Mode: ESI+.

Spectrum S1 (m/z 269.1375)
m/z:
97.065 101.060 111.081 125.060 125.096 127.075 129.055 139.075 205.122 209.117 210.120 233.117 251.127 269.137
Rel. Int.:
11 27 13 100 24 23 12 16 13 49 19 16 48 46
Ion formula C14H21O5+; adduct and structure open. tR 165 s.
Peak formulas, by exact mass: 269.137 = precursor; 251.127 = C14H19O4+; 233.117 = C14H17O3+; 209.117 = C12H17O3+; 205.122 = C13H17O2+; 139.075 = C8H11O2+; 129.055 = C6H9O3+; 127.075 = C7H11O2+; 125.096 = C8H13O+; 125.060 = C7H9O2+; 111.081 = C7H11O+; 101.060 = C5H9O2+; 97.065 = C6H9O+

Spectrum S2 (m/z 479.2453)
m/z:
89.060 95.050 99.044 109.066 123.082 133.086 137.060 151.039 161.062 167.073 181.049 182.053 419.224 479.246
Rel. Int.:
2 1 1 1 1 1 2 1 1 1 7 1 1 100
Likely formula C20H40O11 ([M+Na]+, ion C20H40NaO11+). Class: Organooxygen compounds. This ion alone may not settle the call. tR 155 s.
Peak formulas, by exact mass: 479.246 = precursor; 419.224 = C18H36NaO9+; 181.049 = C9H9O4+; 151.039 = C8H7O3+; 137.060 = C8H9O2+; 133.086 = C6H13O3+; 99.044 = C5H7O2+; 89.060 = C4H9O2+

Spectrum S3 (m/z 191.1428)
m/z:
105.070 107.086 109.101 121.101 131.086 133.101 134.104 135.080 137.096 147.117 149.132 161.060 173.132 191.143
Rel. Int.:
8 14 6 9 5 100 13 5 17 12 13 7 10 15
Ion formula C13H19O+; adduct and structure open. tR 158 s.
Peak formulas, by exact mass: 191.143 = precursor; 173.132 = C13H17+; 149.132 = C11H17+; 147.117 = C11H15+; 137.096 = C9H13O+; 135.080 = C9H11O+; 133.101 = C10H13+; 131.086 = C10H11+; 121.101 = C9H13+; 109.101 = C8H13+; 107.086 = C8H11+; 105.070 = C8H9+

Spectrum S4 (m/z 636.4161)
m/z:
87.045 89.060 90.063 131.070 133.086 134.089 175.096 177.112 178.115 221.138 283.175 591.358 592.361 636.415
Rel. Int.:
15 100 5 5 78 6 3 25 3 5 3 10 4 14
Likely formula C28H58O14 ([M+NH4]+, ion C28H62NO14+). Class: Organooxygen compounds. tR 150 s.
Peak formulas, by exact mass: 636.415 = precursor; 591.358 = C26H55O14+; 221.138 = C10H21O5+; 177.112 = C8H17O4+; 133.086 = C6H13O3+; 131.070 = C6H11O3+; 89.060 = C4H9O2+; 87.045 = C4H7O2+
Chance of each structure for C28H58O14 [M+NH4]+: 19% CCOCCOCCOCCOCCOCCOCCOCCOCCOCCOCCOCCOCCOCCO; 13% OCCOCCOCCOCCOCCOCCOCCCCOCCOCCOCCOCCOCCOCCO (in silico); 68% none of these

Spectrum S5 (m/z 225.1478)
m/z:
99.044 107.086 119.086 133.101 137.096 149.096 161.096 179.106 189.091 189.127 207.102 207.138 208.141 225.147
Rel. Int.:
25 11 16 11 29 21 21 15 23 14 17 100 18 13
Ion formula C13H21O3+; adduct and structure open. tR 165 s.
Peak formulas, by exact mass: 225.147 = precursor; 207.138 = C13H19O2+; 189.127 = C13H17O+; 179.106 = C11H15O2+; 161.096 = C11H13O+; 149.096 = C10H13O+; 137.096 = C9H13O+; 133.101 = C10H13+; 119.086 = C9H11+; 107.086 = C8H11+; 99.044 = C5H7O2+

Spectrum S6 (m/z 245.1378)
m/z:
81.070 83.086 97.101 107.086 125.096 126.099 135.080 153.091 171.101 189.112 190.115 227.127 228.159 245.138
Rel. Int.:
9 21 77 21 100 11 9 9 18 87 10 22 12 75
Ion formula C12H21O5+; adduct and structure open. tR 154 s.
Peak formulas, by exact mass: 245.138 = precursor; 227.127 = C12H19O4+; 189.112 = C9H17O4+; 171.101 = C9H15O3+; 153.091 = C9H13O2+; 135.080 = C9H11O+; 125.096 = C8H13O+; 107.086 = C8H11+; 97.101 = C7H13+; 83.086 = C6H11+; 81.070 = C6H9+

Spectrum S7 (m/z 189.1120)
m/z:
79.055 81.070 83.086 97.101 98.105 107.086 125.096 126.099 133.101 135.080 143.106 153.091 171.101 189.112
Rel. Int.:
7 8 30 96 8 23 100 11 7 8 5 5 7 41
C9H16O4, seen as [M+H]+. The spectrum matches Azelaic acid, O=C(O)CCCCCCCC(=O)O (MSI level 2). Belongs to Lipids and lipid-like molecules > Fatty Acyls. tR 169 s.
Peak formulas, by exact mass: 189.112 = precursor; 171.101 = C9H15O3+; 153.091 = C9H13O2+; 143.106 = C8H15O2+; 135.080 = C9H11O+; 125.096 = C8H13O+; 107.086 = C8H11+; 97.101 = C7H13+; 83.086 = C6H11+; 81.070 = C6H9+; 79.055 = C6H7+

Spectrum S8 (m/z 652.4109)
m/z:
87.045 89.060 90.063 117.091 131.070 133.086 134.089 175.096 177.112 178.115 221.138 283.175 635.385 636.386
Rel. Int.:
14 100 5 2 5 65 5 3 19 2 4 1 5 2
[M+NH4]+ of C28H58O15. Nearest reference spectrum HO-PEG14-OH, OCCOCCOCCOCCOCCOCCOCCOCCOCCOCCOCCOCCOCCOCCO; the fit is partial, so an isomer is as likely. tR 154 s.
Peak formulas, by exact mass: 221.138 = C10H21O5+; 177.112 = C8H17O4+; 175.096 = C8H15O4+; 133.086 = C6H13O3+; 131.070 = C6H11O3+; 117.091 = C6H13O2+; 89.060 = C4H9O2+; 87.045 = C4H7O2+

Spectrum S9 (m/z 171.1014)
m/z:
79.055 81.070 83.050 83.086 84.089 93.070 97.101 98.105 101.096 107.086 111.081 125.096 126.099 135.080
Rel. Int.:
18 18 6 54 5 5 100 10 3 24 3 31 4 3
Ion formula C9H15O3+; adduct and structure open. tR 168 s.
Peak formulas, by exact mass: 125.096 = C8H13O+; 107.086 = C8H11+; 97.101 = C7H13+; 93.070 = C7H9+; 83.086 = C6H11+; 83.050 = C5H7O+; 81.070 = C6H9+; 79.055 = C6H7+

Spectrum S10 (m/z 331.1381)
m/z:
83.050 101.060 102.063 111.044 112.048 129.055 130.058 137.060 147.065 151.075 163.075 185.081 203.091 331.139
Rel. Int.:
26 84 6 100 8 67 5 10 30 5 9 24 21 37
Ion formula probably C15H23O8+. tR 155 s.
Peak formulas, by exact mass: 331.139 = precursor; 203.091 = C9H15O5+; 185.081 = C9H13O4+; 163.075 = C10H11O2+; 151.075 = C9H11O2+; 147.065 = C6H11O4+; 137.060 = C8H9O2+; 129.055 = C6H9O3+; 111.044 = C6H7O2+; 101.060 = C5H9O2+; 83.050 = C5H7O+

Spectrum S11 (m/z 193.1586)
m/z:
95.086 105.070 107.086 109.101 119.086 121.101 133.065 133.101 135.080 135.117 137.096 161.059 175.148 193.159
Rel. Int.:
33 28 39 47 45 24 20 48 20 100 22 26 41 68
Ion formula C13H21O+; adduct and structure open. tR 165 s.
Peak formulas, by exact mass: 193.159 = precursor; 175.148 = C13H19+; 137.096 = C9H13O+; 135.117 = C10H15+; 135.080 = C9H11O+; 133.101 = C10H13+; 121.101 = C9H13+; 119.086 = C9H11+; 109.101 = C8H13+; 107.086 = C8H11+; 105.070 = C8H9+; 95.086 = C7H11+

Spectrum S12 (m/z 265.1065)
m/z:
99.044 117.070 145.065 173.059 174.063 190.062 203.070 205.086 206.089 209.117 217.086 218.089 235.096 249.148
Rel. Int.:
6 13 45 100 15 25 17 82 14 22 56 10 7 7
Ion formula C14H17O5+; adduct and structure open. tR 162 s.
Peak formulas, by exact mass: 235.096 = C13H15O4+; 217.086 = C13H13O3+; 209.117 = C12H17O3+; 205.086 = C12H13O3+; 203.070 = C12H11O3+; 190.062 = C11H10O3+•; 173.059 = C11H9O2+; 145.065 = C10H9O+; 117.070 = C9H9+; 99.044 = C5H7O2+

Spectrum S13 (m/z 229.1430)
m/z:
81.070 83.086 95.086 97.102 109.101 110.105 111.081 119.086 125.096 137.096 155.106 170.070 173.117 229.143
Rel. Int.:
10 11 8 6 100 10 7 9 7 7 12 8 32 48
Likely formula C12H20O4 ([M+H]+, ion C12H21O4+). tR 170 s.
Peak formulas, by exact mass: 229.143 = precursor; 173.117 = C9H17O3+; 155.106 = C9H15O2+; 137.096 = C9H13O+; 125.096 = C8H13O+; 119.086 = C9H11+; 111.081 = C7H11O+; 109.101 = C8H13+; 97.102 = C7H13+; 95.086 = C7H11+; 83.086 = C6H11+; 81.070 = C6H9+

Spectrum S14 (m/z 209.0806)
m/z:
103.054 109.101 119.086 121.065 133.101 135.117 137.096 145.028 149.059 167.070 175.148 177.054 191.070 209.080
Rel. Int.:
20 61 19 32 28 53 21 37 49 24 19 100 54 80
Ion formula C11H13O4+; adduct and structure open. tR 166 s.
Peak formulas, by exact mass: 209.080 = precursor; 191.070 = C11H11O3+; 177.054 = C10H9O3+; 167.070 = C9H11O3+; 149.059 = C9H9O2+; 145.028 = C9H5O2+; 137.096 = C9H13O+; 121.065 = C8H9O+; 119.086 = C9H11+; 109.101 = C8H13+; 103.054 = C8H7+

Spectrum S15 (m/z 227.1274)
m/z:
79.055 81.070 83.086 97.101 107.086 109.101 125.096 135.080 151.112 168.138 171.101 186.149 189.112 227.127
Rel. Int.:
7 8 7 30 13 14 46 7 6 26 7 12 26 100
Ion formula C12H19O4+; adduct and structure open. tR 159 s.
Peak formulas, by exact mass: 227.127 = precursor; 189.112 = C9H17O4+; 171.101 = C9H15O3+; 151.112 = C10H15O+; 135.080 = C9H11O+; 125.096 = C8H13O+; 109.101 = C8H13+; 107.086 = C8H11+; 97.101 = C7H13+; 83.086 = C6H11+; 81.070 = C6H9+; 79.055 = C6H7+

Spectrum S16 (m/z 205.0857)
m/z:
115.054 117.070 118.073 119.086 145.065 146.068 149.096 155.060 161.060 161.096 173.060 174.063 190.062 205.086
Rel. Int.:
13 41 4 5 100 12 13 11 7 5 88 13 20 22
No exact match. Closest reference: Sinapyl alcohol, COc1cc(C=CCO)cc(OC)c1O ([M+H-H2O]+ 193.0859), shifted by +12.0000 (+C). Ion formula C12H13O3+. The link is tentative. May be an in-source fragment of S12. tR 162 s.
Peak formulas, by exact mass: 205.086 = precursor; 190.062 = C11H10O3+•; 173.060 = C11H9O2+; 161.060 = C10H9O2+; 145.065 = C10H9O+; 119.086 = C9H11+; 117.070 = C9H9+; 115.054 = C9H7+

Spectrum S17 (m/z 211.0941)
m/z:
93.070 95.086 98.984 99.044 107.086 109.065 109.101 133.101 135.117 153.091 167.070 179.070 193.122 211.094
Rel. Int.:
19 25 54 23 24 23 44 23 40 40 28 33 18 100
Likely formula C9H16O4 ([M+Na]+, ion C9H16NaO4+). Class: Fatty Acyls. This ion alone may not settle the call. tR 169 s.
Peak formulas, by exact mass: 211.094 = precursor; 153.091 = C9H13O2+; 109.101 = C8H13+; 109.065 = C7H9O+; 107.086 = C8H11+; 99.044 = C5H7O2+; 95.086 = C7H11+; 93.070 = C7H9+

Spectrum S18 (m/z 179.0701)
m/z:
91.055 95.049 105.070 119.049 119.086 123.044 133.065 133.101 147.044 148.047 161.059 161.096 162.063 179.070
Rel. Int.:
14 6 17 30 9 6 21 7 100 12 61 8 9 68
Coniferyl aldehyde, C10H10O3, [M+H]+, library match (level 2). SMILES COc1cc(C=CC=O)ccc1O. tR 165 s.
Peak formulas, by exact mass: 179.070 = precursor; 161.059 = C10H9O2+; 147.044 = C9H7O2+ coumaroyl acylium; 133.065 = C9H9O+; 123.044 = C7H7O2+ from *c1ccc(O)c(OC)c1; 119.049 = C8H7O+; 105.070 = C8H9+; 95.049 = C6H7O+; 91.055 = C7H7+ benzyl/tropylium

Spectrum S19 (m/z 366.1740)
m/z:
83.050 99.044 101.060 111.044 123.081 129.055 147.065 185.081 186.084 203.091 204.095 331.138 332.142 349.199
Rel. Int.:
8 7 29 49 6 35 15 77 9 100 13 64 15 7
Likely formula C15H24O9 ([M+NH4]+, ion C15H28NO9+). tR 156 s.
Peak formulas, by exact mass: 331.138 = C15H23O8+; 203.091 = C9H15O5+; 185.081 = C9H13O4+; 147.065 = C6H11O4+; 129.055 = C6H9O3+; 123.081 = C8H11O+; 111.044 = C6H7O2+; 101.060 = C5H9O2+; 99.044 = C5H7O2+; 83.050 = C5H7O+
Chance of each structure for C15H24O9 [M+NH4]+: 30% O=C(O)CCCCC(=O)OCC(CO)OC(=O)CCCCC(=O)O; 10% O=C(O)CCCCC(=O)OCC(O)COC(=O)CCCCC(=O)O (in silico); 60% none of these

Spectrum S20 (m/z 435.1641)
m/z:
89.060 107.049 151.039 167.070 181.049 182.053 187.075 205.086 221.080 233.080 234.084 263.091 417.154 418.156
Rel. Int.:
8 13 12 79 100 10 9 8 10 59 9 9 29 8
Likely formula C22H26O9 ([M+H]+, ion C22H27O9+). Class: Furanoid lignans. tR 152 s.
Peak formulas, by exact mass: 417.154 = C22H25O8+; 263.091 = C14H15O5+; 233.080 = C13H13O4+; 221.080 = C12H13O4+; 205.086 = C12H13O3+; 187.075 = C12H11O2+; 181.049 = C9H9O4+; 167.070 = C9H11O3+; 151.039 = C8H7O3+; 107.049 = C7H7O+; 89.060 = C4H9O2+
Chance of each structure for C22H26O9 [M+H]+: 45% Ciwujiatone, COc1cc(C(=O)C2COC(c3cc(OC)c(O)c(OC)c3)C2CO)cc(OC)c1O; 3% COc1cc(C2OCC3C2COC3(O)c2cc(OC)c(O)c(OC)c2)cc(OC)c1O (in silico); 52% none of these

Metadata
Source given for the study: environmental samples
MS platform: Q Exactive
Study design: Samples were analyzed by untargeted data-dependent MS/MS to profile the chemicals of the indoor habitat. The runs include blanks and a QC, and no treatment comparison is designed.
Sample metadata: material: surface swab; setting: roommates apartment; extract: 50% ethanol swab
Project: MS Human Habitat Group 4
